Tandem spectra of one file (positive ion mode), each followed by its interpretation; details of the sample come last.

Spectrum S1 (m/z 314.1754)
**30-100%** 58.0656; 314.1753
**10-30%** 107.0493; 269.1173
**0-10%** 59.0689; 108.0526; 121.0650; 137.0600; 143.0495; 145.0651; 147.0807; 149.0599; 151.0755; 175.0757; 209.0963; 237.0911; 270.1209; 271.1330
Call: Putatively Lotusine (C19H24NO3, [M]+): COc1cc2c(cc1O)CC[N+](C)(C)C2Cc1ccc(O)cc1 Could also be Magnocurarine (COc1cc2c(cc1O)C(Cc1ccc(O)cc1)[N+](C)(C)CC2). RT = 2.2 min.
Peaks: 58.0656 C3H8N+; 107.0493 C7H7O+; 121.0650 C8H9O+; 137.0600 C8H9O2+; 143.0495 C10H7O+; 145.0651 C10H9O+; 147.0807 C10H11O+; 151.0755 C9H11O2+; 175.0757 C11H11O2+; 209.0963 C15H13O+; 237.0911 C16H13O2+; 269.1173 C17H17O3+; 271.1330 C17H19O3+; 314.1753 C19H24NO3+ precursor

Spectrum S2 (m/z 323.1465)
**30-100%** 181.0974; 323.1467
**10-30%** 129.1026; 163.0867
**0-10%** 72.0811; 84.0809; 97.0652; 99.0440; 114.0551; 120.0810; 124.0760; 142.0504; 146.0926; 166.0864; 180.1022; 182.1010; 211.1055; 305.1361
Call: C13H19N6O4+ fits the precursor and fragments; [M+H]+ of C13H18N6O4. Structure not assigned. RT = 2.5 min.
Peaks: 72.0811 C4H10N+; 120.0810 C8H10N+; 124.0760 C7H10NO+; 129.1026 C6H13N2O+; 142.0504 C6H8NO3+; 163.0867 C9H11N2O+; 166.0864 C9H12NO2+; 180.1022 C10H14NO2+; 181.0974 C9H13N2O2+; 323.1467 C13H19N6O4+ precursor

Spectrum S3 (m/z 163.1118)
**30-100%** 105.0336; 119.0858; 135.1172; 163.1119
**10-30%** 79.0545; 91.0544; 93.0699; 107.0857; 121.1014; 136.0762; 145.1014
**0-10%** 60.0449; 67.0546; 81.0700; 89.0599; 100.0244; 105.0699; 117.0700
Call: Ion formula C11H15O+; adduct and structure open. RT = 2.6 min.
Peaks: 67.0546 C5H7+; 79.0545 C6H7+; 81.0700 C6H9+; 91.0544 C7H7+; 93.0699 C7H9+; 105.0336 C7H5O+; 105.0699 C8H9+; 107.0857 C8H11+; 117.0700 C9H9+; 119.0858 C9H11+; 121.1014 C9H13+; 135.1172 C10H15+; 145.1014 C11H13+; 163.1119 C11H15O+ precursor

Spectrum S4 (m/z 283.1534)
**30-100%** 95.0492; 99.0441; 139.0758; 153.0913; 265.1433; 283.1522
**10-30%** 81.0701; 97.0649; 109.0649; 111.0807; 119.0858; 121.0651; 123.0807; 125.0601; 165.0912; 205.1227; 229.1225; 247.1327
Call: Unassigned. RT = 2.7 min

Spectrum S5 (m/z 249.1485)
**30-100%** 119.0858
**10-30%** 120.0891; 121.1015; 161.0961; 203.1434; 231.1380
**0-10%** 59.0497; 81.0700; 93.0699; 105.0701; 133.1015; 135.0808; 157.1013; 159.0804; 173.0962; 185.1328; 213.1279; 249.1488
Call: Ion formula C15H21O3+; adduct and structure open. RT = 2.7 min.
Peaks: 59.0497 C3H7O+; 81.0700 C6H9+; 93.0699 C7H9+; 105.0701 C8H9+; 119.0858 C9H11+; 121.1015 C9H13+; 133.1015 C10H13+; 135.0808 C9H11O+; 157.1013 C12H13+; 159.0804 C11H11O+; 161.0961 C11H13O+; 173.0962 C12H13O+; 185.1328 C14H17+; 203.1434 C14H19O+; 213.1279 C15H17O+; 231.1380 C15H19O2+; 249.1488 C15H21O3+ precursor

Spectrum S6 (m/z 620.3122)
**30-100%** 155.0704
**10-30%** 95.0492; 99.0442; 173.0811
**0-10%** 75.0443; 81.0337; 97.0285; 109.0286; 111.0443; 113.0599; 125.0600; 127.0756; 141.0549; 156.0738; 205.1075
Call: Ion C25H50NO16+, likely [M+NH4]+ of C25H46O16; structure open. Likely class: Organooxygen compounds. RT = 2.8 min.
Candidates for C25H46O16 [M+NH4]+, with the chance of each: COCC1OC(OC2C(COC)OC(OC)C(OC)C2OC)C(OC)C(OC)C1OC1OC(CO)C(O)C(O)C1O, p=4%; COCC1OC(CO)C(OCC2OC(CO)C(COCC3OC(CO)C(COC)C(O)C3O)C(O)C2O)C(O)C1O, p=4%; COCC1OC(O)C(OC)C(OC)C1OC1OC(COC)C(OC2OC(CO)C(O)C(OC)C2O)C(OC)C1OC (in silico), p=3%; none of these, p=89%
Peaks: 95.0492 C6H7O+; 99.0442 C5H7O2+; 111.0443 C6H7O2+; 125.0600 C7H9O2+; 127.0756 C7H11O2+; 141.0549 C7H9O3+; 155.0704 C8H11O3+; 173.0811 C8H13O4+; 205.1075 C9H17O5+

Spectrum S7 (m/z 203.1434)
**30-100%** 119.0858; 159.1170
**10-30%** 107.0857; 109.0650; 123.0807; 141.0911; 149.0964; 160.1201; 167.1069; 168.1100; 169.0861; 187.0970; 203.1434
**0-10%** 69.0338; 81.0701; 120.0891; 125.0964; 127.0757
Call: Ion formula C14H19O+; adduct and structure open. RT = 2.8 min.
Peaks: 69.0338 C4H5O+; 81.0701 C6H9+; 107.0857 C8H11+; 109.0650 C7H9O+; 119.0858 C9H11+; 123.0807 C8H11O+; 125.0964 C8H13O+; 149.0964 C10H13O+; 159.1170 C12H15+; 203.1434 C14H19O+ precursor

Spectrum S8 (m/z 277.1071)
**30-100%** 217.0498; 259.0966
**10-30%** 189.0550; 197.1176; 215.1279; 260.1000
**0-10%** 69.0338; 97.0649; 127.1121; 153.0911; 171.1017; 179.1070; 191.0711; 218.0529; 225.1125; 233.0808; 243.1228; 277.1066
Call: Ion C15H17O5+, likely [M+H]+ of C15H16O5; structure open. RT = 2.9 min.
Peaks: 189.0550 C11H9O3+; 217.0498 C12H9O4+; 233.0808 C13H13O4+; 259.0966 C15H15O4+; 277.1066 C15H17O5+ precursor

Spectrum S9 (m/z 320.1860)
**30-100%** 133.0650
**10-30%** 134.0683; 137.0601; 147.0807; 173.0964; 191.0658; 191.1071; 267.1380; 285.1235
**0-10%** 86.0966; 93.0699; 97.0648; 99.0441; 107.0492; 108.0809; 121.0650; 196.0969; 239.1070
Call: Ion C18H26NO4+, likely [M+NH4]+ of C18H22O4; structure open. RT = 3.0 min.
Candidates for C18H22O4 [M+NH4]+, with the chance of each: Enterodiol, OCC(Cc1cccc(O)c1)C(CO)Cc1cccc(O)c1, p=30%; 1,6-bis(4-hydroxyphenyl)hexane-1,6-diol, Oc1ccc(C(O)CCCCC(O)c2ccc(O)cc2)cc1, p=4%; none of these, p=66%
Peaks: 93.0699 C7H9+; 97.0648 C6H9O+; 99.0441 C5H7O2+; 107.0492 C7H7O+; 121.0650 C8H9O+; 133.0650 C9H9O+; 137.0601 C8H9O2+; 147.0807 C10H11O+; 173.0964 C12H13O+; 191.1071 C12H15O2+; 196.0969 C10H14NO3+; 239.1070 C16H15O2+; 267.1380 C18H19O2+

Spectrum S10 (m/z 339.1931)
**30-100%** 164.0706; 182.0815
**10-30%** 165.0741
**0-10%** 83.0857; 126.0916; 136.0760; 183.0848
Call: No confident match or formula. RT = 3.1 min

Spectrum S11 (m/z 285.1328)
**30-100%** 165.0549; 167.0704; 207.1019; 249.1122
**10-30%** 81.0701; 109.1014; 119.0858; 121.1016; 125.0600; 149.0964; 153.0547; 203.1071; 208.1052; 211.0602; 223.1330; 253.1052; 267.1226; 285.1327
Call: Ion C14H21O6+, likely [M+H]+ of C14H20O6; structure open. RT = 3.3 min.
Candidates for C14H20O6 [M+H]+, with the chance of each: Cc1c(CCCC(C)O)oc(CCC(=O)O)c1C(=O)O, p=21%; none of these, p=79%
Peaks: 81.0701 C6H9+; 109.1014 C8H13+; 119.0858 C9H11+; 121.1016 C9H13+; 125.0600 C7H9O2+; 149.0964 C10H13O+; 153.0547 C8H9O3+; 165.0549 C9H9O3+; 167.0704 C9H11O3+; 203.1071 C13H15O2+; 207.1019 C12H15O3+; 211.0602 C10H11O5+; 223.1330 C13H19O3+; 249.1122 C14H17O4+; 267.1226 C14H19O5+; 285.1327 C14H21O6+ precursor

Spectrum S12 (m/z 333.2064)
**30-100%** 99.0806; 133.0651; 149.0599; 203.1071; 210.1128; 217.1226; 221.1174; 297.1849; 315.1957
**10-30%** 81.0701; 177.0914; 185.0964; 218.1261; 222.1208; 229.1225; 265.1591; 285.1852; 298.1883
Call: Ion C20H29O4+, likely [M+H]+ of C20H28O4; structure open. RT = 3.4 min.
Peaks: 81.0701 C6H9+; 99.0806 C6H11O+; 133.0651 C9H9O+; 149.0599 C9H9O2+; 177.0914 C11H13O2+; 185.0964 C13H13O+; 203.1071 C13H15O2+; 217.1226 C14H17O2+; 221.1174 C13H17O3+; 229.1225 C15H17O2+; 265.1591 C19H21O+; 285.1852 C19H25O2+; 297.1849 C20H25O2+; 315.1957 C20H27O3+

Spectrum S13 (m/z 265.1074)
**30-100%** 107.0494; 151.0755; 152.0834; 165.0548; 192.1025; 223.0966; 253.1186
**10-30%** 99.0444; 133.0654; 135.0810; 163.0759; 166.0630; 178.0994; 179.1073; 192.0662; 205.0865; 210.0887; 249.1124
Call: Ion formula C14H17O5+; adduct and structure open. RT = 3.4 min.
Peaks: 99.0444 C5H7O2+; 107.0494 C7H7O+; 133.0654 C9H9O+; 135.0810 C9H11O+; 151.0755 C9H11O2+; 152.0834 C9H12O2+•; 163.0759 C10H11O2+; 165.0548 C9H9O3+; 166.0630 C9H10O3+•; 178.0994 C11H14O2+•; 179.1073 C11H15O2+; 205.0865 C12H13O3+; 210.0887 C11H14O4+•; 223.0966 C12H15O4+

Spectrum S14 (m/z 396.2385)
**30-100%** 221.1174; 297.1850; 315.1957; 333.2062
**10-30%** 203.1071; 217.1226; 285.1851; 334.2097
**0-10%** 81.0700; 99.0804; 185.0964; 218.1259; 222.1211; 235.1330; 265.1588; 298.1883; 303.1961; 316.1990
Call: Ion C21H34NO6+, likely [M+NH4]+ of C21H30O6; structure open. RT = 3.4 min.
Peaks: 81.0700 C6H9+; 99.0804 C6H11O+; 185.0964 C13H13O+; 203.1071 C13H15O2+; 217.1226 C14H17O2+; 221.1174 C13H17O3+; 235.1330 C14H19O3+; 285.1851 C19H25O2+; 297.1850 C20H25O2+; 303.1961 C19H27O3+; 315.1957 C20H27O3+; 333.2062 C20H29O4+

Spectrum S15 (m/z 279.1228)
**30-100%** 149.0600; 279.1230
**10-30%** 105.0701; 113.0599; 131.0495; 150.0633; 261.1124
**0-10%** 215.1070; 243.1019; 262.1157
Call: Ion formula C15H19O5+; adduct and structure open. RT = 3.5 min.
Peaks: 105.0701 C8H9+; 113.0599 C6H9O2+; 131.0495 C9H7O+; 149.0600 C9H9O2+; 261.1124 C15H17O4+; 279.1230 C15H19O5+ precursor

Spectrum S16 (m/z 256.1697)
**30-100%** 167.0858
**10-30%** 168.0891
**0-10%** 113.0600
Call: Ion formula C17H22NO+; adduct and structure open. Likely class: Benzene and substituted derivatives. RT = 3.5 min.
Peaks: 167.0858 C13H11+

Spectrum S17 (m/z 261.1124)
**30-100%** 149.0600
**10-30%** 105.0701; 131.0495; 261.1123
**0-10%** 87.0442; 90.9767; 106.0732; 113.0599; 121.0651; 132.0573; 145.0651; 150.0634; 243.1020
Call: Ion formula C15H17O4+; adduct and structure open. Likely class: Prenol lipids. RT = 3.5 min.
Peaks: 105.0701 C8H9+; 113.0599 C6H9O2+; 121.0651 C8H9O+; 131.0495 C9H7O+; 149.0600 C9H9O2+; 243.1020 C15H15O3+; 261.1123 C15H17O4+ precursor

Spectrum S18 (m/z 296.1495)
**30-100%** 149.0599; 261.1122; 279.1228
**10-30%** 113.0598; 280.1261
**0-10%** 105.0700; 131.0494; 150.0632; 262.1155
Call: Ion C15H22NO5+, likely [M+NH4]+ of C15H18O5; structure open. RT = 3.5 min.
Candidates for C15H18O5 [M+NH4]+, with the chance of each: CC(CC(=O)CC(C)c1ccc(C(=O)O)cc1)C(=O)O (in silico), p=12%; none of these, p=88%
Peaks: 105.0700 C8H9+; 113.0598 C6H9O2+; 131.0494 C9H7O+; 149.0599 C9H9O2+; 261.1122 C15H17O4+; 279.1228 C15H19O5+

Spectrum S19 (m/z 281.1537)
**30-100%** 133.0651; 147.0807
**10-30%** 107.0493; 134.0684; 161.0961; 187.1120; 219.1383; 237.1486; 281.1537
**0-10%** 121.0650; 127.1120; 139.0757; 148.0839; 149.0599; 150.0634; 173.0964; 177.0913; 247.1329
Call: Ion formula C19H21O2+; adduct and structure open. RT = 3.6 min.
Peaks: 107.0493 C7H7O+; 121.0650 C8H9O+; 127.1120 C8H15O+; 133.0651 C9H9O+; 139.0757 C8H11O2+; 147.0807 C10H11O+; 149.0599 C9H9O2+; 161.0961 C11H13O+; 173.0964 C12H13O+; 177.0913 C11H13O2+; 187.1120 C13H15O+; 281.1537 C19H21O2+ precursor

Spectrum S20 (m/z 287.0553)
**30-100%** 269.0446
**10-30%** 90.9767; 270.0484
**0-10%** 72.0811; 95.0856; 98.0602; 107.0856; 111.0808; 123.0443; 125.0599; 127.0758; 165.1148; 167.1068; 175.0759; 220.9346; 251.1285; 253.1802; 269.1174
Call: Ion formula C15H11O6+; adduct and structure open. RT = 3.7 min.
Peaks: 123.0443 C7H7O2+; 269.0446 C15H9O5+

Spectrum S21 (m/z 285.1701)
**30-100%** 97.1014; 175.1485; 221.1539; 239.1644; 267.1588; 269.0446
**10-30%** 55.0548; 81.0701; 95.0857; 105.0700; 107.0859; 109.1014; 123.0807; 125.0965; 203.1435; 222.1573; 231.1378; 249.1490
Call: Ion C15H25O5+, likely [M+H]+ of C15H24O5; structure open. RT = 3.7 min.
Peaks: 55.0548 C4H7+; 81.0701 C6H9+; 95.0857 C7H11+; 97.1014 C7H13+; 105.0700 C8H9+; 107.0859 C8H11+; 109.1014 C8H13+; 123.0807 C8H11O+; 125.0965 C8H13O+; 175.1485 C13H19+; 203.1435 C14H19O+; 221.1539 C14H21O2+; 231.1378 C15H19O2+; 239.1644 C14H23O3+; 249.1490 C15H21O3+; 267.1588 C15H23O4+

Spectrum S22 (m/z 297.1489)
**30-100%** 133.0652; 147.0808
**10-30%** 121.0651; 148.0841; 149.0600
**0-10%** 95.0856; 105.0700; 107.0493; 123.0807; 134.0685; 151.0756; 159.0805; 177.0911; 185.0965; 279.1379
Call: Ion formula C19H21O3+; adduct and structure open. RT = 3.7 min.
Peaks: 105.0700 C8H9+; 107.0493 C7H7O+; 121.0651 C8H9O+; 133.0652 C9H9O+; 147.0808 C10H11O+; 149.0600 C9H9O2+; 151.0756 C9H11O2+; 159.0805 C11H11O+

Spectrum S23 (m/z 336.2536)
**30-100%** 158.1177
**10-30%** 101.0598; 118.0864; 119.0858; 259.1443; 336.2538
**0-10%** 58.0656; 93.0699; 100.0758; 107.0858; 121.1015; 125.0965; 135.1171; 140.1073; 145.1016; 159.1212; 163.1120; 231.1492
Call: Ion formula C20H34NO3+; adduct and structure open. RT = 3.8 min.
Peaks: 93.0699 C7H9+; 101.0598 C5H9O2+; 118.0864 C5H12NO2+; 119.0858 C9H11+; 121.1015 C9H13+; 145.1016 C11H13+; 158.1177 C8H16NO2+; 163.1120 C11H15O+; 336.2538 C20H34NO3+ precursor

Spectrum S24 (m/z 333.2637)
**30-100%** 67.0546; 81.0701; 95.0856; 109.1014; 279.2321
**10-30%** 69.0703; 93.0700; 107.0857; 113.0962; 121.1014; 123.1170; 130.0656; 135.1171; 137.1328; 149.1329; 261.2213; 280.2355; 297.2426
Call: Level 3: related to FA 18:1;O2, with +H2O (+18.0106 Da). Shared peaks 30, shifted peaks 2. Ion formula C18H37O5+. Probably water added: a hydrated form, or a less dehydrated ion of the same compound; the site is not known. The link is tentative. RT = 4.0 min.
Peaks: 67.0546 C5H7+; 69.0703 C5H9+; 81.0701 C6H9+; 93.0700 C7H9+; 95.0856 C7H11+; 107.0857 C8H11+; 109.1014 C8H13+; 113.0962 C7H13O+; 121.1014 C9H13+; 123.1170 C9H15+; 135.1171 C10H15+; 137.1328 C10H17+; 149.1329 C11H17+; 261.2213 C18H29O+; 279.2321 C18H31O2+; 297.2426 C18H33O3+

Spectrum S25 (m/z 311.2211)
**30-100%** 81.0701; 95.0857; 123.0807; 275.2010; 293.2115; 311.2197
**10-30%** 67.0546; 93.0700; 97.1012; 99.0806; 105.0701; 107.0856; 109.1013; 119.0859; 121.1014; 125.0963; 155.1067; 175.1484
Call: No annotation. RT = 4.2 min

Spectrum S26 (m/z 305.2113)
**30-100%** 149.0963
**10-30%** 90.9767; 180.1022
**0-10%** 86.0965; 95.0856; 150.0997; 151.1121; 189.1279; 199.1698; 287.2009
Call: Ion C19H29O3+, likely [M+H]+ of C19H28O3; structure open. RT = 4.2 min.
Candidates for C19H28O3 [M+H]+, with the chance of each: Cc1cc(C)c2c(c1C)OC(C)(CCCC(C)C(=O)O)CC2 (in silico), p=15%; none of these, p=85%
Peaks: 149.0963 C10H13O+

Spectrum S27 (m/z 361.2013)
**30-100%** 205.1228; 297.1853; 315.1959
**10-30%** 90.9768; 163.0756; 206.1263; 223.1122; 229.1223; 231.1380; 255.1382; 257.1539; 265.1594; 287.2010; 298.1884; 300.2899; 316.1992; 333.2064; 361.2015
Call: Ion C21H29O5+, likely [M+H]+ of C21H28O5; structure open. RT = 4.4 min.
Peaks: 163.0756 C10H11O2+; 205.1228 C13H17O2+; 229.1223 C15H17O2+; 231.1380 C15H19O2+; 255.1382 C17H19O2+; 257.1539 C17H21O2+; 265.1594 C19H21O+; 287.2010 C19H27O2+; 297.1853 C20H25O2+; 315.1959 C20H27O3+; 333.2064 C20H29O4+; 361.2015 C21H29O5+ precursor

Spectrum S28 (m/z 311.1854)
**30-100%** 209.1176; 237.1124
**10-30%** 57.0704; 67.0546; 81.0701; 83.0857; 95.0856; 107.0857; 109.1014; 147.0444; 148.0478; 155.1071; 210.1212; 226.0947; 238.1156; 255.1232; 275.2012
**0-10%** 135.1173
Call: Tentative composition C17H27O5+. RT = 4.6 min.
Peaks: 57.0704 C4H9+; 67.0546 C5H7+; 81.0701 C6H9+; 83.0857 C6H11+; 95.0856 C7H11+; 107.0857 C8H11+; 109.1014 C8H13+; 135.1173 C10H15+; 147.0444 C9H7O2+; 155.1071 C9H15O2+; 209.1176 C12H17O3+; 237.1124 C13H17O4+; 255.1232 C13H19O5+

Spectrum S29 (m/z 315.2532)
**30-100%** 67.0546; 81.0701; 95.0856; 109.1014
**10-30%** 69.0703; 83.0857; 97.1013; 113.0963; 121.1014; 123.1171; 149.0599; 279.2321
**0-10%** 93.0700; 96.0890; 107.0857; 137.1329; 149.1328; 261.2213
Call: Ion C18H35O4+, likely [M+H]+ of C18H34O4; structure open. Likely class: Fatty Acyls. RT = 4.6 min.
Peaks: 67.0546 C5H7+; 69.0703 C5H9+; 81.0701 C6H9+; 83.0857 C6H11+; 93.0700 C7H9+; 95.0856 C7H11+; 97.1013 C7H13+; 107.0857 C8H11+; 109.1014 C8H13+; 113.0963 C7H13O+; 121.1014 C9H13+; 123.1171 C9H15+; 137.1329 C10H17+; 149.1328 C11H17+; 261.2213 C18H29O+; 279.2321 C18H31O2+

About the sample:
Organism or sample type: Homo sapiens
Instrument: Q Exactive
Study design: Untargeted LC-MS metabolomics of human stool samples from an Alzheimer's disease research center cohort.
Material: stool
Dataset: U19 Stanford ADRC Samples
Tags: metabolomics, stool samples
MassIVE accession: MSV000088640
